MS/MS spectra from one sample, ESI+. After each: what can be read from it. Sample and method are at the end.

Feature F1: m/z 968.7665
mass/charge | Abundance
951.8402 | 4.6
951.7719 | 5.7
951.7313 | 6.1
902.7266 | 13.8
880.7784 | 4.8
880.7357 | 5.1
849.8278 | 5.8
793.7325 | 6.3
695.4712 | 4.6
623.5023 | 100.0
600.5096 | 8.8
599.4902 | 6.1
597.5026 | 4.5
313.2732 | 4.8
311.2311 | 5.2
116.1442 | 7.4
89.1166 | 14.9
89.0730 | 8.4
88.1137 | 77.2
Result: C63H102NO6+; most likely C63H98O6 as [M+NH4]+. No structure assigned. Class: Glycerolipids. Confidence 1.00. tR 601 s.
Peak assignments: 902.7266: C58H96NO6+ (loss of C5H6); 623.5023: C41H67O4+; 597.5026: C43H65O+; 313.2732: C19H37O3+

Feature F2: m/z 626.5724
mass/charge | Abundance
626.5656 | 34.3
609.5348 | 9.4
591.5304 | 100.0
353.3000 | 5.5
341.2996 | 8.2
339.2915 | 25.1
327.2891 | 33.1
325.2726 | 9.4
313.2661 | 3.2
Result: The ion is C38H76NO5+. Class: Glycerolipids. Confidence 1.00. tR 494 s.
Peak assignments: 626.5656: precursor; 591.5304: C38H71O4+ (loss of H2O + NH3); 339.2915: C24H37N+•; 327.2891: C20H39O3+; 325.2726: C20H37O3+

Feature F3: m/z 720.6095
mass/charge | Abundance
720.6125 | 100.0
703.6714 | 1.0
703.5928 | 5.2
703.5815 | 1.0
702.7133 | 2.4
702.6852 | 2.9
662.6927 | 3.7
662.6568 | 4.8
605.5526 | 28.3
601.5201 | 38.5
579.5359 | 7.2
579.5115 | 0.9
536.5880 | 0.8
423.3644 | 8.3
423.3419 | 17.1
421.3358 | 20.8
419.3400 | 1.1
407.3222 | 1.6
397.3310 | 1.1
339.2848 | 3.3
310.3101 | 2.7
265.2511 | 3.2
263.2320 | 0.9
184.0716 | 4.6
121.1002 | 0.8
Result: The ion is C44H82NO6+. Class: Glycerolipids. Confidence 0.99. tR 528 s.
Peak assignments: 720.6125: precursor; 601.5201: C39H69O4+; 579.5359: C37H71O4+; 310.3101: C20H40NO+; 265.2511: C18H33O+; 184.0716: C9H12O4+•

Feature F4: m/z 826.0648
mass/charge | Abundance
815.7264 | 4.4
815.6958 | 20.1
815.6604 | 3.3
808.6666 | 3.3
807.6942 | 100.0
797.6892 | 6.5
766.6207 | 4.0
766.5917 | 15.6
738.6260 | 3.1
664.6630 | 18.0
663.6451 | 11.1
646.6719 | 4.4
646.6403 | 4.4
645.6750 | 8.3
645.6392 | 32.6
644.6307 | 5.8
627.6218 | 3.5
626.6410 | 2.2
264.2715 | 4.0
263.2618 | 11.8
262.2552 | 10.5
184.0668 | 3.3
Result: Unassigned. tR 496 s.

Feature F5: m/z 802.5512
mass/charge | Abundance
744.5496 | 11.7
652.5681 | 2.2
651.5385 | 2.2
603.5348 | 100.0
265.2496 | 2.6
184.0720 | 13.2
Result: C43H81NO10P+; most likely C43H80NO10P as [M+H]+. No structure assigned. Class: Glycerophospholipids. Confidence 0.98. tR 360 s.
Possible structures for C43H80NO10P [M+H]+ (probability): 0.09 CCCCCCCCC=CCCCCCCCC(=O)OCC(COP(=O)(O)OCC(N)C(=O)OC)OC(=O)CCCCCCCC=CCCCCCCCC; 0.05 CCCCCCCCC=CCCCCCCCC(=O)OCC(COP(=O)(O)OC(C)C(N)C(=O)O)OC(=O)CCCCCCCC=CCCCCCCCC; 0.03 CCCCCCCCC=CCCCCCCCC(=O)OCC(COP(=O)(O)OCCNCC(=O)O)OC(=O)CCCCCCCC=CCCCCCCCC (in silico); 0.83 something else
Peak assignments: 744.5496: C41H79NO8P+ (loss of C2H2O2); 603.5348: C39H71O4+; 184.0720: C5H15NO4P+

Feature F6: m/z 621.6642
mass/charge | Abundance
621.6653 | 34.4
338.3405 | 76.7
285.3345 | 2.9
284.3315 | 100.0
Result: C41H85N2O+ fits the precursor and fragments; [M+H]+ of C41H84N2O. Structure not assigned. tR 251 s.
Peak assignments: 621.6653: precursor; 338.3405: C22H44NO+; 284.3315: C19H42N+

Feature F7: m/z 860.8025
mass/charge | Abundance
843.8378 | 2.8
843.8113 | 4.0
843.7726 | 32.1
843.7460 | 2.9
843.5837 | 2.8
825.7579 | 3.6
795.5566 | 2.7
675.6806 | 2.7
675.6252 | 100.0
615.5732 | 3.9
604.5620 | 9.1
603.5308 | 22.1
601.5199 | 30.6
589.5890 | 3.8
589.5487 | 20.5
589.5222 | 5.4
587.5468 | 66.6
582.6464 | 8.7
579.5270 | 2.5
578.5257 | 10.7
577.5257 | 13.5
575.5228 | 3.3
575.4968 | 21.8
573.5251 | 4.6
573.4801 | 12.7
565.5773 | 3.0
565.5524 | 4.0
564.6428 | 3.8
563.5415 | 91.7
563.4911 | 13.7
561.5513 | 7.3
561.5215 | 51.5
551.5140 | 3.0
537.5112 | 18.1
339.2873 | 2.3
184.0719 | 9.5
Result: The ion is C55H106NO5+. Class: Glycerolipids. Confidence 0.99. tR 648 s.
Peak assignments: 675.6252: C44H83O4+; 604.5620: C39H74NO3+; 603.5308: C39H71O4+; 573.5251: C38H69O3+; 565.5524: C37H73O3+; 563.5415: C37H71O3+; 563.4911: C35H65NO4+•; 561.5215: C37H69O3+

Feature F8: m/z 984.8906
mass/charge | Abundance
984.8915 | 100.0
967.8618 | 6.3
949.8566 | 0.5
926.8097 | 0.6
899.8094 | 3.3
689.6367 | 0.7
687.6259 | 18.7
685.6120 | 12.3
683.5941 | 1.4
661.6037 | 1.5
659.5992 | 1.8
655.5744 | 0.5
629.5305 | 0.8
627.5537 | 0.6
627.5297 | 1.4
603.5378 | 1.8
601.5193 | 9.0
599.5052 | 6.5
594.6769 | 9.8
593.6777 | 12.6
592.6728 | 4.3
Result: The ion is C63H118NO6+. Class: Glycerolipids. Confidence 0.99. tR 667 s.
Peak assignments: 984.8915: precursor; 967.8618: C63H115O6+ (loss of NH3); 899.8094: C58H107O6+ (loss of C5H11N); 687.6259: C45H83O4+; 685.6120: C45H81O4+; 683.5941: C45H79O4+; 659.5992: C43H79O4+; 627.5297: C41H71O4+; 601.5193: C39H69O4+; 599.5052: C39H67O4+; 592.6728: C41H86N+

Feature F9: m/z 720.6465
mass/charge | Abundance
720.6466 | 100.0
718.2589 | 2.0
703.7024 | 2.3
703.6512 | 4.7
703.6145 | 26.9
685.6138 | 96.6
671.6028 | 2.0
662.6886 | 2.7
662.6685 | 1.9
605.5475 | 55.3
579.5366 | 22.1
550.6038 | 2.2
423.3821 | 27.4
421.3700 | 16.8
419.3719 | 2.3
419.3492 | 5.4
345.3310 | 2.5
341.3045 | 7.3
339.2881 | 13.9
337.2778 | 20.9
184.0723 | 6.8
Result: The ion is C45H86NO5+. Class: Glycerolipids. Confidence 0.99. tR 541 s.
Peak assignments: 720.6466: precursor; 685.6138: C45H81O4+ (loss of H2O + NH3); 605.5475: C39H73O4+; 579.5366: C37H71O4+; 423.3821: C27H51O3+; 419.3492: C27H47O3+; 341.3045: C21H41O3+; 339.2881: C21H39O3+; 337.2778: C24H35N+•

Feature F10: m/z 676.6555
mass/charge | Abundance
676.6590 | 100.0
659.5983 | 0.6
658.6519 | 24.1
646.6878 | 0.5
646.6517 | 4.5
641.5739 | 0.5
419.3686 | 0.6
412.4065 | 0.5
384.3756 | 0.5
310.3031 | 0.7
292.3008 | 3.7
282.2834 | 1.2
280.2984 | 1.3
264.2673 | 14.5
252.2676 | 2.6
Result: The ion is C44H86NO3+. Class: Sphingolipids. Confidence 1.00. tR 520 s.
Peak assignments: 676.6590: precursor; 658.6519: C44H84NO2+ (loss of H2O); 646.6517: C43H84NO2+ (loss of CH2O); 292.3008: C20H38N+; 280.2984: C19H38N+; 264.2673: C18H34N+; 252.2676: C17H34N+

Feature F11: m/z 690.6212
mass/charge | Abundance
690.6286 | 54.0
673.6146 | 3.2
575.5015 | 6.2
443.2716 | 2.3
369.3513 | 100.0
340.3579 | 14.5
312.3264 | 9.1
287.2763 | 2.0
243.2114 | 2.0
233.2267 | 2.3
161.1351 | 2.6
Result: The ion is C47H80NO2+. Class: Steroids and steroid derivatives. Confidence 1.00. tR 638 s.
Peak assignments: 369.3513: C27H45+; 340.3579: C22H46NO+; 312.3264: C20H42NO+

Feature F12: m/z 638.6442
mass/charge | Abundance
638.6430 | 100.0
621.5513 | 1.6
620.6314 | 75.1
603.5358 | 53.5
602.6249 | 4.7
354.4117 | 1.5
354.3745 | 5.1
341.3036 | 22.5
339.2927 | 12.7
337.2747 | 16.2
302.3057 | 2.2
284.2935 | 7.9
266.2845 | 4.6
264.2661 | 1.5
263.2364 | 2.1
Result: C41H84NO3+; most likely C41H83NO3 as [M+H]+. No structure assigned. Class: Sphingolipids. Confidence 0.96. tR 497 s.
Peak assignments: 638.6430: precursor; 620.6314: C41H82NO2+ (loss of H2O); 602.6249: C41H80NO+ (loss of 2 H2O); 354.3745: C23H48NO+; 341.3036: C21H41O3+; 284.2935: C18H38NO+; 266.2845: C18H36N+

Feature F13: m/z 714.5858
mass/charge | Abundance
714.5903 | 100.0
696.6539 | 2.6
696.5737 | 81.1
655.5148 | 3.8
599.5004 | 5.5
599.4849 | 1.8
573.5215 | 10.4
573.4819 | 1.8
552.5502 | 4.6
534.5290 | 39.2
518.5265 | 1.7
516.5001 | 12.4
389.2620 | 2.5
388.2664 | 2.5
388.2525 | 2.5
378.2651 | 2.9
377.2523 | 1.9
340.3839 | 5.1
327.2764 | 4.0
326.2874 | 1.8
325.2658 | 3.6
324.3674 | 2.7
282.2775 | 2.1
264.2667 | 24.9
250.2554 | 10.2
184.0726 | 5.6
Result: hexosylceramide; HexCer 18:1;O2/17:0; C41H79NO8; [M+H]+. tR 390 s.
Peak assignments: 714.5903: precursor; 696.5737: C41H78NO7+ (loss of H2O); 655.5148: C38H71O8+ (loss of C3H9N); 599.5004: C39H67O4+; 573.5215: C38H69O3+; 552.5502: C39H70N+; 516.5001: C31H66NO4+; 264.2667: C18H34N+

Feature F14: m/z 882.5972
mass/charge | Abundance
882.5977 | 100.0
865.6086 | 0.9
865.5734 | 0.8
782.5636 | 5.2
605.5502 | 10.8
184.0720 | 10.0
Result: Level 3: PC 44:10 | C52H84NO8P | [M+H]+. tR 374 s.
Peak assignments: 882.5977: precursor; 865.5734: C52H82O8P+ (loss of NH3); 605.5502: C39H73O4+; 184.0720: C5H15NO4P+

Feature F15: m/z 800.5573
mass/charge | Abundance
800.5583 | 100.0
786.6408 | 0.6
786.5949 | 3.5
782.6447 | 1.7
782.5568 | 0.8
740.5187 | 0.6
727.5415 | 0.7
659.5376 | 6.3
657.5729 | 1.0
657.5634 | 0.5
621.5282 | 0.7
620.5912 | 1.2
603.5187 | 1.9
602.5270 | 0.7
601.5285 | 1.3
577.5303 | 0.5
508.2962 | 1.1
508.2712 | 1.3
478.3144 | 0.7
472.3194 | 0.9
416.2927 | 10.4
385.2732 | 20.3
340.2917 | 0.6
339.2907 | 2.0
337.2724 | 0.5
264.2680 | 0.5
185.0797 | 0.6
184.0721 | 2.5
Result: The ion is C47H79NO7P+. Class: Glycerophospholipids. Confidence 0.99. tR 409 s.
Peak assignments: 800.5583: precursor; 659.5376: C45H71O3+; 472.3194: C25H47NO5P+; 385.2732: C25H37O3+; 184.0721: C5H15NO4P+

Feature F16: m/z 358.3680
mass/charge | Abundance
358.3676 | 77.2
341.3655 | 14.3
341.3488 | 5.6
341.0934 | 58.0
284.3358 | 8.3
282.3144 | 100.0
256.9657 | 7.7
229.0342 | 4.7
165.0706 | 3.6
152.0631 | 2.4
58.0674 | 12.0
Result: The ion is C22H48NO2+. Class: Organonitrogen compounds. Confidence 0.98. tR 339 s.
Peak assignments: 358.3676: precursor; 282.3144: C19H40N+ (loss of C3H8O2)

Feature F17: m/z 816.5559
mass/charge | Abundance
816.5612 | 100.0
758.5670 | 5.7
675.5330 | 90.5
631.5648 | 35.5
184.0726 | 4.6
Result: Formula only (level 4): ion C47H79NO8P+; adduct uncertain. tR 389 s.
Peak assignments: 816.5612: precursor; 675.5330: C45H71O4+; 631.5648: C41H75O4+; 184.0726: C5H15NO4P+

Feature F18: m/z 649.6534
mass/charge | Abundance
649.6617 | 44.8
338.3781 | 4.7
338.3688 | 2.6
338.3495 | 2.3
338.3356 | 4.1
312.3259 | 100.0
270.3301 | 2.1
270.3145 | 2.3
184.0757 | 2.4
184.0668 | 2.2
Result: The ion is C42H85N2O2+. Class: Fatty Acyls. Confidence 0.98. tR 281 s.
Peak assignments: 649.6617: precursor; 338.3781: C23H48N+; 312.3259: C20H42NO+

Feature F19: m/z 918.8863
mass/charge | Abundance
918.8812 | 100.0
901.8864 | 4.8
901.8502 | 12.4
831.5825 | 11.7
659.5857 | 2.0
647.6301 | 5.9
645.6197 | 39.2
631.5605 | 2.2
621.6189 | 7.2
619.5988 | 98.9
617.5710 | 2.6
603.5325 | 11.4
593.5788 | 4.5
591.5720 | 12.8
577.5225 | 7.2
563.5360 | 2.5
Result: [M+NH4]+ of C59H112O5. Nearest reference: TG O-56:2; the fit is partial. (ether triacylglycerol). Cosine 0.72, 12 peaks. tR 685 s.
Peak assignments: 918.8812: precursor; 647.6301: C43H83O3+; 645.6197: C43H81O3+; 619.5988: C41H79O3+; 563.5360: C37H71O3+

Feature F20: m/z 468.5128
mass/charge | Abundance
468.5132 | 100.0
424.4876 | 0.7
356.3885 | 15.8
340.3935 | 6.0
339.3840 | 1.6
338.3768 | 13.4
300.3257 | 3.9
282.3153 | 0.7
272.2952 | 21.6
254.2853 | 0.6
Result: Tentative composition C31H66NO+. Confidence 0.89. tR 602 s.
Peak assignments: 468.5132: precursor; 356.3885: C23H50NO+; 340.3935: C23H50N+; 338.3768: C23H48N+; 300.3257: C19H42NO+; 272.2952: C17H38NO+

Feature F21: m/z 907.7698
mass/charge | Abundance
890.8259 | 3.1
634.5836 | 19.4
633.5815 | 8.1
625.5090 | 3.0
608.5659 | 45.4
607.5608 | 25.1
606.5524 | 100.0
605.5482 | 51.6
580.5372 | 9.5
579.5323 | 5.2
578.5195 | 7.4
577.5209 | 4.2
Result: Tentative composition C57H104NaO6+. tR 657 s.
Peak assignments: 607.5608: C37H76NaO4+; 577.5209: C37H69O4+

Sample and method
Organism or sample type: Mus musculus
Time: 16 weeks of age
Treatment: high-fat diet plus streptozotocin
Strain: C57BL/6
Material: dorsal root ganglia
Data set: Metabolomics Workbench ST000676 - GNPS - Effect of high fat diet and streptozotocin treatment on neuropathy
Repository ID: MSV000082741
